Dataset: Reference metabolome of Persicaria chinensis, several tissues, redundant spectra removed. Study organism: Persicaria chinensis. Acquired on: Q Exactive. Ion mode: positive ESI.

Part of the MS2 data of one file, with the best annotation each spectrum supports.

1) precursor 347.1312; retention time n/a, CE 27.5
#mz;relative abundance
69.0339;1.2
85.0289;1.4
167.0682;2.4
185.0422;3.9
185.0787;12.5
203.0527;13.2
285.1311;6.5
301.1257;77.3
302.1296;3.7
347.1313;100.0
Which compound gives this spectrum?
C13H24NaO9+; most likely C13H24O9 as [M+Na]+. No structure assigned. Estimated probability 0.99.
Assigned peaks: 185.0422: C6H10NaO5+; 185.0787: C7H14NaO4+; 203.0527: C6H12NaO6+; 285.1311: C12H22NaO6+ loss of CH2O3; 301.1257: C12H22NaO7+ loss of CH2O2; 347.1313: precursor
Candidates for C13H24O9 [M+Na]+, with the chance of each: O=C(O)C(O)CCCCCOC1OC(CO)C(O)C(O)C1O (in silico): 11%; not listed: 89%

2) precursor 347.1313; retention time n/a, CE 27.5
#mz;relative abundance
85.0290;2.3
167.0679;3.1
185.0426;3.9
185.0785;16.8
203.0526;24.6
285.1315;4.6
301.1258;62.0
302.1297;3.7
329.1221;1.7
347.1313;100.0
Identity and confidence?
C13H24NaO9+; most likely C13H24O9 as [M+Na]+. No structure assigned. Estimated probability 0.98.
Assigned peaks: 167.0679: C7H12NaO3+; 185.0426: C6H10NaO5+; 185.0785: C7H14NaO4+; 203.0526: C6H12NaO6+; 285.1315: C12H22NaO6+ loss of CH2O3; 301.1258: C12H22NaO7+ loss of CH2O2; 347.1313: precursor
Candidates for C13H24O9 [M+Na]+, with the chance of each: O=C(O)C(O)CCCCCOC1OC(CO)C(O)C(O)C1O (in silico): 11%; not listed: 89%

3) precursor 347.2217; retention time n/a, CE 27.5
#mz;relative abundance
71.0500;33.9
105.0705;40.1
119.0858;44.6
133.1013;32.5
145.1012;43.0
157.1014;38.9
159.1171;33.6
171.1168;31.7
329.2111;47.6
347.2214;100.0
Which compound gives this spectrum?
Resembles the [M+H]+ spectrum of 9-hydroxy-1,4a-dimethyl-7-propan-2-yl-2,3,4,9,10,10a-hexahydrophenanthrene-1-carboxylic acid (CC(C)c1ccc2c(c1)C(O)CC1C(C)(C(=O)O)CCCC21C, m/z 317.2111); the precursor differs by +CH2O. (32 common, 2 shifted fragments) Formula C21H30O4, [M+H]+. The formula is firmer than the structure.
Assigned peaks: 105.0705: C8H9+; 119.0858: C9H11+; 133.1013: C10H13+; 145.1012: C11H13+; 157.1014: C12H13+; 159.1171: C12H15+; 171.1168: C13H15+; 347.2214: precursor

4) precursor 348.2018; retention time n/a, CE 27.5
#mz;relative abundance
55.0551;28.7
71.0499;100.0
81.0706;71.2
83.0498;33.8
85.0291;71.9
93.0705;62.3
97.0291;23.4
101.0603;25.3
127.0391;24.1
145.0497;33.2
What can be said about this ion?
C16H30NO7+; most likely C16H26O7 as [M+NH4]+. No structure assigned. Estimated probability 0.94.
Assigned peaks: 55.0551: C4H7+; 71.0499: C4H7O+; 81.0706: C6H9+; 83.0498: C5H7O+; 85.0291: C4H5O2+; 93.0705: C7H9+; 97.0291: C5H5O2+; 101.0603: C5H9O2+; 127.0391: C6H7O3+; 145.0497: C6H9O4+

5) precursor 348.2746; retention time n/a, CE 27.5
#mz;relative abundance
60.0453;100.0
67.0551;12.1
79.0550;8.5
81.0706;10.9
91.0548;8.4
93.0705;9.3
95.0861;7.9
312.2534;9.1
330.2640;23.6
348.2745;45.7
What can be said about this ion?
C18H38NO5+; most likely C18H37NO5 as [M+H]+. No structure assigned. Estimated probability 0.99.
Assigned peaks: 60.0453: C2H6NO+; 67.0551: C5H7+; 79.0550: C6H7+; 81.0706: C6H9+; 91.0548: C7H7+; 93.0705: C7H9+; 95.0861: C7H11+; 312.2534: C18H34NO3+ loss of 2 H2O; 330.2640: C18H36NO4+ loss of H2O; 348.2745: precursor

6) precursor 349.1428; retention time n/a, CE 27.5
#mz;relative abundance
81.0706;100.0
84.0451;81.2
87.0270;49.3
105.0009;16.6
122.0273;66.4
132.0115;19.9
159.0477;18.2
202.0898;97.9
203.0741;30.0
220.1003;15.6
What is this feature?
C14H25N2O6S+; most likely C14H24N2O6S as [M+H]+. No structure assigned. Likely class: Carboxylic acids and derivatives. Estimated probability 0.91.
Assigned peaks: 81.0706: C6H9+; 84.0451: C4H6NO+; 87.0270: C4H7S+; 105.0009: C3H5O2S+; 122.0273: C3H8NO2S+; 132.0115: C4H6NO2S+; 159.0477: C7H11O2S+; 202.0898: C9H16NO2S+; 203.0741: C9H15O3S+; 220.1003: C9H18NO3S+

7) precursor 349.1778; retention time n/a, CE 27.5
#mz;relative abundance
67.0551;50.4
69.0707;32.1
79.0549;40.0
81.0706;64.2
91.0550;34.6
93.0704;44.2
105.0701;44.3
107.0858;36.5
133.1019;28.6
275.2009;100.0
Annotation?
C18H30KO4+; most likely C18H30O4 as [M+K]+. No structure assigned. Estimated probability 0.95.
Assigned peaks: 67.0551: C5H7+; 69.0707: C5H9+; 79.0549: C6H7+; 81.0706: C6H9+; 91.0550: C7H7+; 93.0704: C7H9+; 105.0701: C8H9+; 107.0858: C8H11+; 133.1019: C10H13+; 275.2009: C18H27O2+ loss of H3KO2

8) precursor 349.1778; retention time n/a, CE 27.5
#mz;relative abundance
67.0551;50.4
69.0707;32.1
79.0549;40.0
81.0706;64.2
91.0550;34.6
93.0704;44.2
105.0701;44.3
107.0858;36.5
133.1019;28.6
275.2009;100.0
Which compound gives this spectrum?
C18H30KO4+; most likely C18H30O4 as [M+K]+. No structure assigned. Estimated probability 0.95.
Assigned peaks: 67.0551: C5H7+; 69.0707: C5H9+; 79.0549: C6H7+; 81.0706: C6H9+; 91.0550: C7H7+; 93.0704: C7H9+; 105.0701: C8H9+; 107.0858: C8H11+; 133.1019: C10H13+; 275.2009: C18H27O2+ loss of H3KO2

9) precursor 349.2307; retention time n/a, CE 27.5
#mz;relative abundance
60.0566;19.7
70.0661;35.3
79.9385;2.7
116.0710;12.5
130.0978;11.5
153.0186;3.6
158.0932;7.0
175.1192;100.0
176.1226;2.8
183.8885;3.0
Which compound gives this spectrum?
Ion formula C12H29N8O4+; adduct and structure open. Likely class: Carboxylic acids and derivatives. Estimated probability 0.99.
Assigned peaks: 70.0661: C4H8N+; 116.0710: C5H10NO2+; 130.0978: C5H12N3O+; 158.0932: C6H12N3O2+; 175.1192: C6H15N4O2+

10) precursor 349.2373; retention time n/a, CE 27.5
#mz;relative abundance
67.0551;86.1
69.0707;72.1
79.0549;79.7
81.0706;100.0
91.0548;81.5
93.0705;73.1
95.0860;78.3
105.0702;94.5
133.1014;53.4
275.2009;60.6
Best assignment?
Ion formula C21H33O4+; adduct and structure open. Estimated probability 1.00.
Assigned peaks: 67.0551: C5H7+; 69.0707: C5H9+; 79.0549: C6H7+; 81.0706: C6H9+; 91.0548: C7H7+; 93.0705: C7H9+; 95.0860: C7H11+; 105.0702: C8H9+; 133.1014: C10H13+; 275.2009: C18H27O2+ loss of C3H6O2
Candidates for C21H34O5 [M+H-H2O]+, with the chance of each: CCC=CCC1C(=O)C=CC1CCCCCCCC(=O)OCC(O)CO: 38%; not listed: 62%

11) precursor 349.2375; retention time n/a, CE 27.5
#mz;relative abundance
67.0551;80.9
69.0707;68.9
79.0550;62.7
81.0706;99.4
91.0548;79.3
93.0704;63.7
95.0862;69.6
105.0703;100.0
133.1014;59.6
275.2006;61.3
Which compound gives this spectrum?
Ion formula C21H33O4+; adduct and structure open. Estimated probability 1.00.
Assigned peaks: 67.0551: C5H7+; 69.0707: C5H9+; 79.0550: C6H7+; 81.0706: C6H9+; 91.0548: C7H7+; 93.0704: C7H9+; 95.0862: C7H11+; 105.0703: C8H9+; 133.1014: C10H13+; 275.2006: C18H27O2+ loss of C3H6O2
Candidates for C21H34O5 [M+H-H2O]+, with the chance of each: CCC=CCC1C(=O)C=CC1CCCCCCCC(=O)OCC(O)CO: 38%; not listed: 62%

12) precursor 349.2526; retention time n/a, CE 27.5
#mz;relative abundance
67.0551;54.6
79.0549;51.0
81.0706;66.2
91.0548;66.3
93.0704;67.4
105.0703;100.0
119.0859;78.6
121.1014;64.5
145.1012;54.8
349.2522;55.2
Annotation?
Ion formula C25H33O+; adduct and structure open. Estimated probability 0.91.
Assigned peaks: 67.0551: C5H7+; 79.0549: C6H7+; 81.0706: C6H9+; 91.0548: C7H7+; 93.0704: C7H9+; 105.0703: C8H9+; 119.0859: C9H11+; 121.1014: C9H13+; 145.1012: C11H13+; 349.2522: precursor
Candidates, with the chance of each: CC(C=O)=CC=CC=C(C)C=CC=C(C)C=CC1C(C)=CC(O)CC1(C)C as [M+H-H2O]+: 9%; CC(C=O)=CC=CC=C(C)C=CC=C(C)C=CC1C(C)=CC=CC1(C)C as [M+H]+ (in silico): 4%; CC(C)=CC=CC(C)=CC=CC(C)=CC=CC=C(C)C=CC=C(C)C=O as [M+H]+ (in silico): 3%; not listed: 84%

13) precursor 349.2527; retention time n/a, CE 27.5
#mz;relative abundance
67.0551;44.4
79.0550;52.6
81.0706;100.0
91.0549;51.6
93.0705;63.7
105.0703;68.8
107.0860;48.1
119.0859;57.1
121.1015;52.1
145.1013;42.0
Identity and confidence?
Ion formula C25H33O+; adduct and structure open. Estimated probability 0.91.
Assigned peaks: 67.0551: C5H7+; 79.0550: C6H7+; 81.0706: C6H9+; 91.0549: C7H7+; 93.0705: C7H9+; 105.0703: C8H9+; 107.0860: C8H11+; 119.0859: C9H11+; 121.1015: C9H13+; 145.1013: C11H13+
Candidates, with the chance of each: CC(C=O)=CC=CC=C(C)C=CC=C(C)C=CC1C(C)=CC(O)CC1(C)C as [M+H-H2O]+: 9%; CC(C=O)=CC=CC=C(C)C=CC=C(C)C=CC1C(C)=CC=CC1(C)C as [M+H]+ (in silico): 4%; CC(C)=CC=CC(C)=CC=CC(C)=CC=CC=C(C)C=CC=C(C)C=O as [M+H]+ (in silico): 3%; not listed: 84%

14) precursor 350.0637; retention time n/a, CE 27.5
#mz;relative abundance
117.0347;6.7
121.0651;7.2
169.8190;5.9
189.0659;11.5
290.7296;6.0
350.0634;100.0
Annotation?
Unassigned.

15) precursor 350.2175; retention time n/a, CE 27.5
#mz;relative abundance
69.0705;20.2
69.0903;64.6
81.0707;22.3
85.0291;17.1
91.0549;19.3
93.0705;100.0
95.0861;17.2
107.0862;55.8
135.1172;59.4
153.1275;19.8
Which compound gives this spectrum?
C16H32NO7+; most likely C16H28O7 as [M+NH4]+. No structure assigned. Likely class: Prenol lipids. Estimated probability 0.95.
Assigned peaks: 69.0705: C5H9+; 81.0707: C6H9+; 85.0291: C4H5O2+; 91.0549: C7H7+; 93.0705: C7H9+; 95.0861: C7H11+; 107.0862: C8H11+; 135.1172: C10H15+; 153.1275: C10H17O+
Candidates for C16H28O7 [M+NH4]+, with the chance of each: CC(C)C1(OC2OC(CO)C(O)C(O)C2O)CC=C(CO)CC1: 5%; CC(C)=CCC(O)C(C)=CCOC1OC(CO)C(O)C(O)C1O: 5%; not listed: 90%

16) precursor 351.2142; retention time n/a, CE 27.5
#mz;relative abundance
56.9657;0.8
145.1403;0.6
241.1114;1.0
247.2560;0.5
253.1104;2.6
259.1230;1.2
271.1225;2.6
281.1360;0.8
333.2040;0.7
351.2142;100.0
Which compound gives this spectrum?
Unknown.

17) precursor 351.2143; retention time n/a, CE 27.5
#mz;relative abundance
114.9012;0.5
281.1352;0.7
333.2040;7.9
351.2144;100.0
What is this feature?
Ion formula C18H32NaO5+; adduct and structure open. Estimated probability 0.93.
Assigned peaks: 333.2040: C18H30NaO4+ loss of H2O; 351.2144: precursor

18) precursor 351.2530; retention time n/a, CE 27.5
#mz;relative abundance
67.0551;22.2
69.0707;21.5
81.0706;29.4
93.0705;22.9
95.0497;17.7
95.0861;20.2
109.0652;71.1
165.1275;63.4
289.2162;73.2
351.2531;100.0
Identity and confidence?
Ion formula C21H35O4+; adduct and structure open. Estimated probability 0.99.
Assigned peaks: 67.0551: C5H7+; 69.0707: C5H9+; 81.0706: C6H9+; 93.0705: C7H9+; 95.0497: C6H7O+; 95.0861: C7H11+; 109.0652: C7H9O+; 165.1275: C11H17O+; 289.2162: C19H29O2+ loss of C2H6O2; 351.2531: precursor

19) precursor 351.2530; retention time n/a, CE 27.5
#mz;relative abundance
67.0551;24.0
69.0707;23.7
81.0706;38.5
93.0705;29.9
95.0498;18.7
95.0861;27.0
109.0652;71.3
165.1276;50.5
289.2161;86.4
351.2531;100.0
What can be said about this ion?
Ion formula C21H35O4+; adduct and structure open. Estimated probability 0.99.
Assigned peaks: 67.0551: C5H7+; 69.0707: C5H9+; 81.0706: C6H9+; 93.0705: C7H9+; 95.0498: C6H7O+; 95.0861: C7H11+; 109.0652: C7H9O+; 165.1276: C11H17O+; 289.2161: C19H29O2+ loss of C2H6O2; 351.2531: precursor

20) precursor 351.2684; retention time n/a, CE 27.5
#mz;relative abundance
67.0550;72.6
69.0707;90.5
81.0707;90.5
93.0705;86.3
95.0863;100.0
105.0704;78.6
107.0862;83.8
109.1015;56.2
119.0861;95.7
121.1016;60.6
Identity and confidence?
Ion formula C25H35O+; adduct and structure open. Estimated probability 1.00.
Assigned peaks: 67.0550: C5H7+; 69.0707: C5H9+; 81.0707: C6H9+; 93.0705: C7H9+; 95.0863: C7H11+; 105.0704: C8H9+; 107.0862: C8H11+; 109.1015: C8H13+; 119.0861: C9H11+; 121.1016: C9H13+
